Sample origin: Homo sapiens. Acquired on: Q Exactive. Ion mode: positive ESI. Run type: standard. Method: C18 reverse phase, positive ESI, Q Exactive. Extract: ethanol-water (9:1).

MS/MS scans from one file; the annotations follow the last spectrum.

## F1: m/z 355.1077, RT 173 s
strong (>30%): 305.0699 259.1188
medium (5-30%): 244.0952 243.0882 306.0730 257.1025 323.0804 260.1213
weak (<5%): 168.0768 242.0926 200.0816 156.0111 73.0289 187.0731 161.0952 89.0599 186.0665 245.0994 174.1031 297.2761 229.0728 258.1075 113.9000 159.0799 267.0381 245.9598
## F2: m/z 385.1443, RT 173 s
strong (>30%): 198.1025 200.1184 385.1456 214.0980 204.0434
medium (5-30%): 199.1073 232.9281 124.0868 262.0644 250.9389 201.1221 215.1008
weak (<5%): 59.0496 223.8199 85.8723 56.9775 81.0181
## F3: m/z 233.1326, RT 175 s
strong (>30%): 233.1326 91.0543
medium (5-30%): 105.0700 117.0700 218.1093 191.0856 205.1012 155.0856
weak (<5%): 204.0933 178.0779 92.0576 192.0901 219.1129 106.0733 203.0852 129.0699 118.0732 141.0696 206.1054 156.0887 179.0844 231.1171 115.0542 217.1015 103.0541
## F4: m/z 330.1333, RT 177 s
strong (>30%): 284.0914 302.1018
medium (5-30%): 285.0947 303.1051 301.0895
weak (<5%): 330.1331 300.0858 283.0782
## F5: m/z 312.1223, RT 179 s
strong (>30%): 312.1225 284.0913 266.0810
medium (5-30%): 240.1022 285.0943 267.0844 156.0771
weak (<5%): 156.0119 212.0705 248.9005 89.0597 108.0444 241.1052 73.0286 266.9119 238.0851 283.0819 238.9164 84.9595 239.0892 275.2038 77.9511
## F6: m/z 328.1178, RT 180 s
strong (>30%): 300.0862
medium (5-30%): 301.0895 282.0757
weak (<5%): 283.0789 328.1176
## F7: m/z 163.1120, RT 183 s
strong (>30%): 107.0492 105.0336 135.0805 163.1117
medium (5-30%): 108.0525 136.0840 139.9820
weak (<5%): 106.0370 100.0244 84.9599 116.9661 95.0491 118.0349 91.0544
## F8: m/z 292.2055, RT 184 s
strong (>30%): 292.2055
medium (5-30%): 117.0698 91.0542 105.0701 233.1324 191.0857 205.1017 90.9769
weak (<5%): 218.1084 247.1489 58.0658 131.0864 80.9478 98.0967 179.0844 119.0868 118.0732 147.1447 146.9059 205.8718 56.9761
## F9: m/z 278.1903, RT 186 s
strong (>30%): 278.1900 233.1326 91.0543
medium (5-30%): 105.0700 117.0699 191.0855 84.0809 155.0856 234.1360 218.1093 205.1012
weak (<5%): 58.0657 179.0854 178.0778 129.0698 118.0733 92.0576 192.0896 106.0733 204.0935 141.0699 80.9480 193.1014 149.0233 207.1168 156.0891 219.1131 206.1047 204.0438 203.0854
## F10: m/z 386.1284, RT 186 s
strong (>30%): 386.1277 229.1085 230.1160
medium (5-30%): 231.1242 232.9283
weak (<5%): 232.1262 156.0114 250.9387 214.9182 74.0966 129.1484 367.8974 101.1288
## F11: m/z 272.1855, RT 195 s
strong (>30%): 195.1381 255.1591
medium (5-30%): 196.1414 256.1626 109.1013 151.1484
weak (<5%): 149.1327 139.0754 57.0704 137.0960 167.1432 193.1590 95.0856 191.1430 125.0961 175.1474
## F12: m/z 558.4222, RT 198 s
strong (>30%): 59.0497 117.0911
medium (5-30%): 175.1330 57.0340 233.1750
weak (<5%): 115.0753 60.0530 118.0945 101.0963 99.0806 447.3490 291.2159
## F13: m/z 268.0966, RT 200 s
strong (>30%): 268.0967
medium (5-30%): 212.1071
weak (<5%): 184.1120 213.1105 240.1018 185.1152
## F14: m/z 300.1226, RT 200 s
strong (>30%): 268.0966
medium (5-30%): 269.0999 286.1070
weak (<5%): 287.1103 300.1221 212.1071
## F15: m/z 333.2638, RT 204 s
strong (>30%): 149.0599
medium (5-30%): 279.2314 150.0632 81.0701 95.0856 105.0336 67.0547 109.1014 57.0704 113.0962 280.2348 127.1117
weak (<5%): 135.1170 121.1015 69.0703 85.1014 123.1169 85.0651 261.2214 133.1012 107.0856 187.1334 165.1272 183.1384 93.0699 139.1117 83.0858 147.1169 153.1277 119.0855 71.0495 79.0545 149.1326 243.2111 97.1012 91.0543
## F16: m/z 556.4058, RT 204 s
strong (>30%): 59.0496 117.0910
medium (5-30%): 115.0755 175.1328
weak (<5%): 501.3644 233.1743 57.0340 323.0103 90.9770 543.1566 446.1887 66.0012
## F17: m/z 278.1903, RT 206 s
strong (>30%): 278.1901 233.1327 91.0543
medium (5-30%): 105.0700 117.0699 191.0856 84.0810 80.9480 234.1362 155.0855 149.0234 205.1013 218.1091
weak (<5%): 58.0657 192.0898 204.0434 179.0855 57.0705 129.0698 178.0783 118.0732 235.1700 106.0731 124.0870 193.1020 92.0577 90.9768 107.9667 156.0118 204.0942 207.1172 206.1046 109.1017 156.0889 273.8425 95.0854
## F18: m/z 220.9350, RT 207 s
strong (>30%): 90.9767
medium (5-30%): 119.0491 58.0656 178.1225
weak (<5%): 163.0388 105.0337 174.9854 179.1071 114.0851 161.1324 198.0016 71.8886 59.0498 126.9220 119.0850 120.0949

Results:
F1 (355.1077): Ion C14H19N4O5S+, likely [M+H]+ of C14H18N4O5S; structure open.
Annotated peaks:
  323.0804 C13H15N4O4S+ loss of CH4O
  305.0699 C13H13N4O3S+ loss of CH6O2
  259.1188 C13H15N4O2+ loss of CH4O3S
  257.1025 C13H13N4O2+ loss of CH6O3S
  244.0952 C12H12N4O2+•
  243.0882 C12H11N4O2+
F2 (385.1443): Ion C18H21N6O2S+, likely [M+H]+ of C18H20N6O2S; structure open.
Structure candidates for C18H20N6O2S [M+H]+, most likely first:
  Cc1cc(C)nc(Nc2ccc(S(=O)(=O)Nc3nc(C)cc(C)n3)cc2)n1 (in silico), p=0.23
  none of these, p=0.77
Annotated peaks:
  385.1456 C18H21N6O2S+ (precursor)
  262.0644 C12H12N3O2S+
  214.0980 C12H12N3O+
  200.1184 C12H14N3+
  124.0868 C6H10N3+
  59.0496 C3H7O+
F3 (233.1326): Ion formula C18H17+; adduct and structure open.
Annotated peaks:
  233.1326 C18H17+ (precursor)
  218.1093 C17H14+•
  205.1012 C16H13+ loss of C2H4
  204.0933 C16H12+•
  203.0852 C16H11+ loss of C2H6
  191.0856 C15H11+ loss of C3H6
  155.0856 C12H11+ loss of C6H6
  117.0700 C9H9+
  105.0700 C8H9+
  91.0543 C7H7+
F4 (330.1333): Ion C18H20NO5+, likely [M+H]+ of C18H19NO5; structure open.
Annotated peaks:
  330.1331 C18H20NO5+ (precursor)
  302.1018 C16H16NO5+ loss of C2H4
  284.0914 C16H14NO4+ loss of C2H6O
F5 (312.1223): Ion C18H18NO4+, likely [M+H]+ of C18H17NO4; structure open.
Annotated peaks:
  312.1225 C18H18NO4+ (precursor)
  284.0913 C16H14NO4+ loss of C2H4
  266.0810 C16H12NO3+ loss of C2H6O
  240.1022 C15H14NO2+ loss of C3H4O2
  212.0705 C13H10NO2+
F6 (328.1178): Ion C18H18NO5+, likely [M+H]+ of C18H17NO5; structure open.
Annotated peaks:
  328.1176 C18H18NO5+ (precursor)
  300.0862 C16H14NO5+ loss of C2H4
  282.0757 C16H12NO4+ loss of C2H6O
F7 (163.1120): Ion formula C11H15O+; adduct and structure open.
Structure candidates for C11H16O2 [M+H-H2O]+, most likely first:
  1-(4-ethoxyphenyl)propan-1-ol, CCOc1ccc(C(O)CC)cc1, p=0.18
  none of these, p=0.82
Annotated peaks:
  163.1117 C11H15O+ (precursor)
  135.0805 C9H11O+ loss of C2H4
  107.0492 C7H7O+ loss of C4H8
  105.0336 C7H5O+ loss of C4H10
F8 (292.2055): Ion C21H26N+, likely [M+H]+ of C21H25N; structure open.
Structure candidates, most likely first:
  CCN(C)CCC=C1c2ccccc2CCc2ccccc21 as [M+H]+, p=0.44
  CC(C)NCCC=C1c2ccccc2CCc2ccccc21 as [M+H]+, p=0.17
  C[N+](C)(C)CCC=C1c2ccccc2CCc2ccccc21 as [M]+, p=0.06
  none of these, p=0.33
Annotated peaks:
  292.2055 C21H26N+ (precursor)
  247.1489 C19H19+ loss of C2H7N
  233.1324 C18H17+ loss of C3H9N
  218.1084 C17H14+•
  205.1017 C16H13+ loss of C5H13N
  191.0857 C15H11+
  131.0864 C10H11+
  117.0698 C9H9+
  105.0701 C8H9+
  98.0967 C6H12N+
  91.0542 C7H7+
  58.0658 C3H8N+
F9 (278.1903): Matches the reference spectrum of Amitriptyline. Formula C20H23N, ion [M+H]+, structure CN(C)CCC=C1c2ccccc2CCc2ccccc21.
Annotated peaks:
  278.1900 C20H24N+ (precursor)
  233.1326 C18H17+ loss of C2H7N
  218.1093 C17H14+•
  207.1168 C16H15+ loss of C4H9N
  205.1012 C16H13+ loss of C4H11N
  193.1014 C15H13+ loss of C5H11N
  191.0855 C15H11+ loss of C5H13N
  179.0854 C14H11+ loss of C6H13N
  155.0856 C12H11+
  141.0699 C11H9+
  129.0698 C10H9+
  117.0699 C9H9+
  105.0700 C8H9+
  91.0543 C7H7+ benzyl/tropylium
  84.0809 C5H10N+
  58.0657 C3H8N+ dimethyliminium
F10 (386.1284): Ion C18H20N5O3S+, likely [M+H]+ of C18H19N5O3S; structure open.
Structure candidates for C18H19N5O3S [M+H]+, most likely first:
  Nc1ccc(S(=O)(=O)Nc2nc3ccccc3nc2N2CCOCC2)cc1, p=0.11
  none of these, p=0.89
Annotated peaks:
  386.1277 C18H20N5O3S+ (precursor)
  231.1242 C12H15N4O+
  230.1160 C12H14N4O+•
  229.1085 C12H13N4O+
  156.0114 C6H6NO2S+
  74.0966 C4H12N+
F11 (272.1855): Ion formula C14H26NO4+; adduct and structure open.
Annotated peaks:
  255.1591 C14H23O4+ loss of NH3
  195.1381 C12H19O2+ loss of C2H7NO2
  151.1484 C11H19+
  149.1327 C11H17+
  139.0754 C8H11O2+
  109.1013 C8H13+
F12 (558.4222): C27H56O10, seen as [M+NH4]+; assigned to PPG (9), CC(O)COC(C)COC(C)COC(C)COC(C)COC(C)COC(C)COC(C)COC(C)CO.
Structure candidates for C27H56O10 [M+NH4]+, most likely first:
  PPG (9), CC(O)COC(C)COC(C)COC(C)COC(C)COC(C)COC(C)COC(C)COC(C)CO, p=0.97
  none of these, p=0.03
Annotated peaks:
  233.1750 C12H25O4+
  175.1330 C9H19O3+
  117.0911 C6H13O2+
  115.0753 C6H11O2+
  59.0497 C3H7O+
  57.0340 C3H5O+
F13 (268.0966): Ion formula C16H14NO3+; adduct and structure open.
Structure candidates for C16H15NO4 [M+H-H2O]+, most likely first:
  Coumarin 343, O=C(O)c1cc2cc3c4c(c2oc1=O)CCCN4CCC3, p=0.30
  none of these, p=0.70
Annotated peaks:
  268.0967 C16H14NO3+ (precursor)
  240.1018 C15H14NO2+ loss of CO
  212.1071 C14H14NO+ loss of C2O2
  184.1120 C13H14N+ loss of C3O3
F14 (300.1226): Ion C17H18NO4+, likely [M+H]+ of C17H17NO4; structure open.
Structure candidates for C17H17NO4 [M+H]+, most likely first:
  COC(=O)c1cc2cc3c4c(c2oc1=O)CCCN4CCC3 (in silico), p=0.20
  none of these, p=0.80
Annotated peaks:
  300.1221 C17H18NO4+ (precursor)
  286.1070 C16H16NO4+ loss of CH2
  268.0966 C16H14NO3+ loss of CH4O
F15 (333.2638): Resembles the [M+H]+ spectrum of FA 18:1;O2 (m/z 315.2530); the precursor differs by +H2O. Ion formula C18H37O5+. Treat the relationship as a lead only.
Annotated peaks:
  279.2314 C18H31O2+ loss of 3 H2O
  261.2214 C18H29O+ loss of H8O4
  243.2111 C18H27+ loss of H10O5
  187.1334 C10H19O3+
  183.1384 C11H19O2+
  165.1272 C11H17O+
  153.1277 C10H17O+
  149.1326 C11H17+
  147.1169 C11H15+
  139.1117 C9H15O+
  135.1170 C10H15+
  133.1012 C10H13+
  127.1117 C8H15O+
  123.1169 C9H15+
  121.1015 C9H13+
  119.0855 C9H11+
  113.0962 C7H13O+
  109.1014 C8H13+
  107.0856 C8H11+
  105.0336 C7H5O+
  97.1012 C7H13+
  95.0856 C7H11+
  93.0699 C7H9+
  91.0543 C7H7+
  85.1014 C6H13+
  85.0651 C5H9O+
  83.0858 C6H11+
  81.0701 C6H9+
  79.0545 C6H7+
  71.0495 C4H7O+
  69.0703 C5H9+
  67.0547 C5H7+
  57.0704 C4H9+
F16 (556.4058): Ion C27H58NO10+, likely [M+NH4]+ of C27H54O10; structure open.
Structure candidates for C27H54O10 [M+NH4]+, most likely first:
  CC(O)COC(C)COC(C)COC(C)COC(C)COC(C)COC(C)COC(C)COCC1CO1 (in silico), p=0.11
  CC(CO)OCC(C)OCC(C)OCC(C)OCC(C)OCC(C)OCC(C)OCC(C)OCC1CO1 (in silico), p=0.03
  none of these, p=0.86
Annotated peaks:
  233.1743 C12H25O4+
  175.1328 C9H19O3+
  117.0910 C6H13O2+
  115.0755 C6H11O2+
  59.0496 C3H7O+
F17 (278.1903): Ion formula C20H24N+; adduct and structure open. Likely class: Dibenzocycloheptenes.
Annotated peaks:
  278.1901 C20H24N+ (precursor)
  233.1327 C18H17+ loss of C2H7N
  218.1091 C17H14+•
  205.1013 C16H13+ loss of C4H11N
  191.0856 C15H11+ loss of C5H13N
  179.0855 C14H11+ loss of C6H13N
  155.0855 C12H11+
  129.0698 C10H9+
  117.0699 C9H9+
  105.0700 C8H9+
  91.0543 C7H7+
  84.0810 C5H10N+
  58.0657 C3H8N+
  57.0705 C4H9+
F18 (220.9350): Unknown.
